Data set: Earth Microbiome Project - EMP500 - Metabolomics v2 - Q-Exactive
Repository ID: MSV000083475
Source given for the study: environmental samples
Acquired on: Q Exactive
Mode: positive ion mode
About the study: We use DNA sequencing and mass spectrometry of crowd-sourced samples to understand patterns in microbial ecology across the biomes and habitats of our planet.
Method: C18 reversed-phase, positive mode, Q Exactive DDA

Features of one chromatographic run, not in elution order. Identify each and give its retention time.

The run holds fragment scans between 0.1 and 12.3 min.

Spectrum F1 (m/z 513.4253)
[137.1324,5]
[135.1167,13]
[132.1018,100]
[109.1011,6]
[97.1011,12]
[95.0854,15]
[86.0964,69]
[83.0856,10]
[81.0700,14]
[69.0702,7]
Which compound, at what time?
Ion formula C29H57N2O5+; adduct and structure open. RT = 4.81 min.
Peaks:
- 69.0702 C5H9+
- 81.0700 C6H9+
- 83.0856 C6H11+
- 86.0964 C5H12N+
- 95.0854 C7H11+
- 97.1011 C7H13+
- 109.1011 C8H13+
- 132.1018 C6H14NO2+
- 135.1167 C10H15+
- 137.1324 C10H17+

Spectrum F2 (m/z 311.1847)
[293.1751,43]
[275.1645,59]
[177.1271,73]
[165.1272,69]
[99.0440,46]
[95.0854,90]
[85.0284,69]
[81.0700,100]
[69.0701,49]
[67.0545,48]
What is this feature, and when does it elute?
Tentative composition C17H27O5+. RT = 4.41 min.
Peaks:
- 67.0545 C5H7+
- 69.0701 C5H9+
- 81.0700 C6H9+
- 85.0284 C4H5O2+
- 95.0854 C7H11+
- 99.0440 C5H7O2+
- 165.1272 C11H17O+ (loss of C6H10O4)
- 177.1271 C12H17O+ (loss of C5H10O4)
- 275.1645 C17H23O3+ (loss of 2 H2O)
- 293.1751 C17H25O4+ (loss of H2O)

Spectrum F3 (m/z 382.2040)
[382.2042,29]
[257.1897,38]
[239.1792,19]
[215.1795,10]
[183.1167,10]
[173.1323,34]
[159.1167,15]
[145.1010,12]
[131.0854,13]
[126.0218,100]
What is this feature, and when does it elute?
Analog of FA 20:5 amide of taurine; mass difference -28.0313, -C2H4. Formula C20H31NO4S, [M+H]+. Most simply C2H4 fewer (chain two carbons shorter), position undetermined. The scaffold is a hypothesis. RT = 4.49 min.
Peaks:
- 126.0218 C2H8NO3S+
- 131.0854 C10H11+
- 159.1167 C12H15+
- 173.1323 C13H17+
- 183.1167 C14H15+ (loss of C6H17NO4S)
- 215.1795 C16H23+ (loss of C4H9NO4S)
- 239.1792 C18H23+ (loss of C2H9NO4S)
- 257.1897 C18H25O+ (loss of C2H7NO3S)
- 382.2042 C20H32NO4S+ (precursor)

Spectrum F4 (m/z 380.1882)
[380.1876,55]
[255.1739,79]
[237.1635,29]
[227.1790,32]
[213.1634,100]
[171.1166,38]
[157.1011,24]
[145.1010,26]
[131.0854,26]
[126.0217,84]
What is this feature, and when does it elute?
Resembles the [M+H]+ spectrum of FA 22:6 amide of taurine (m/z 436.2516); the precursor differs by -C4H8. So [M+H]+ of C20H29NO4S. The formula is firmer than the structure. RT = 4.51 min.
Peaks:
- 126.0217 C2H8NO3S+
- 131.0854 C10H11+
- 157.1011 C12H13+
- 171.1166 C13H15+
- 213.1634 C16H21+ (loss of C4H9NO4S)
- 227.1790 C17H23+ (loss of C3H7NO4S)
- 237.1635 C18H21+ (loss of C2H9NO4S)
- 255.1739 C18H23O+ (loss of C2H7NO3S)
- 380.1876 C20H30NO4S+ (precursor)

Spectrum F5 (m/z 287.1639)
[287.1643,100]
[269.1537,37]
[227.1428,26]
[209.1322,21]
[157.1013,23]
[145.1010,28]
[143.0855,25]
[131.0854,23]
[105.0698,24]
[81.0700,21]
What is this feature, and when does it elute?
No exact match. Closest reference: a known compound, CCCCC=CC=CC1=C(C=CCCCCC(=O)O)CCC1=O ([M+H]+ 317.2111), shifted by -30.0470 (-C2H6). So [M+H]+ of C18H22O3. The formula is firmer than the structure. RT = 3.93 min.
Peaks:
- 81.0700 C6H9+
- 105.0698 C8H9+ (loss of C10H14O3)
- 131.0854 C10H11+ (loss of C8H12O3)
- 143.0855 C11H11+ (loss of C7H12O3)
- 157.1013 C12H13+ (loss of C6H10O3)
- 269.1537 C18H21O2+ (loss of H2O)
- 287.1643 C18H23O3+ (precursor)

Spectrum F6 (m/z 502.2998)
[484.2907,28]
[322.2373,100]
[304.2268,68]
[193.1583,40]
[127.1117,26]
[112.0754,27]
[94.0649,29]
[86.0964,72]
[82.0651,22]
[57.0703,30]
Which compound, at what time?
Ion C25H44NO9+, likely [M+H]+ of C25H43NO9; structure open. RT = 4.15 min.
Peaks:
- 57.0703 C4H9+
- 82.0651 C5H8N+
- 86.0964 C5H12N+
- 94.0649 C6H8N+
- 112.0754 C6H10NO+
- 127.1117 C8H15O+
- 193.1583 C13H21O+
- 304.2268 C19H30NO2+ (loss of C6H14O7)
- 322.2373 C19H32NO3+ (loss of C6H12O6)
- 484.2907 C25H42NO8+ (loss of H2O)

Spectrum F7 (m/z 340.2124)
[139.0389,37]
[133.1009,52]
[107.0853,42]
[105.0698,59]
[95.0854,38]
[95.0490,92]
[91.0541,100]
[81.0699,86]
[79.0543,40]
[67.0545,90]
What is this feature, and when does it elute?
Ion C18H30NO5+, likely [M+NH4]+ of C18H26O5; structure open. RT = 4.67 min.
Peaks:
- 67.0545 C5H7+
- 79.0543 C6H7+
- 81.0699 C6H9+
- 91.0541 C7H7+
- 95.0490 C6H7O+
- 95.0854 C7H11+
- 105.0698 C8H9+
- 107.0853 C8H11+
- 133.1009 C10H13+
- 139.0389 C7H7O3+

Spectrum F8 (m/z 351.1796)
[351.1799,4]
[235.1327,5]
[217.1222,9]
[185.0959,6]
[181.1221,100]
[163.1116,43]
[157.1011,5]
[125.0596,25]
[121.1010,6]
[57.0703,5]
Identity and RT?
Tentative composition C19H27O6+. RT = 4.12 min.
Chance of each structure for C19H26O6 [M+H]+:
- 0.24 CC(=CC=C(O)C(=O)O)C(=O)CCC1C(=O)CCC2(C)C(O)CCC12
- 0.76 not listed
Peaks:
- 57.0703 C4H9+
- 121.1010 C9H13+
- 125.0596 C7H9O2+
- 157.1011 C12H13+ (loss of C7H14O6)
- 163.1116 C11H15O+ (loss of C8H12O5)
- 181.1221 C11H17O2+ (loss of C8H10O4)
- 185.0959 C13H13O+ (loss of C6H14O5)
- 217.1222 C14H17O2+ (loss of C5H10O4)
- 235.1327 C14H19O3+ (loss of C5H8O3)
- 351.1799 C19H27O6+ (precursor)
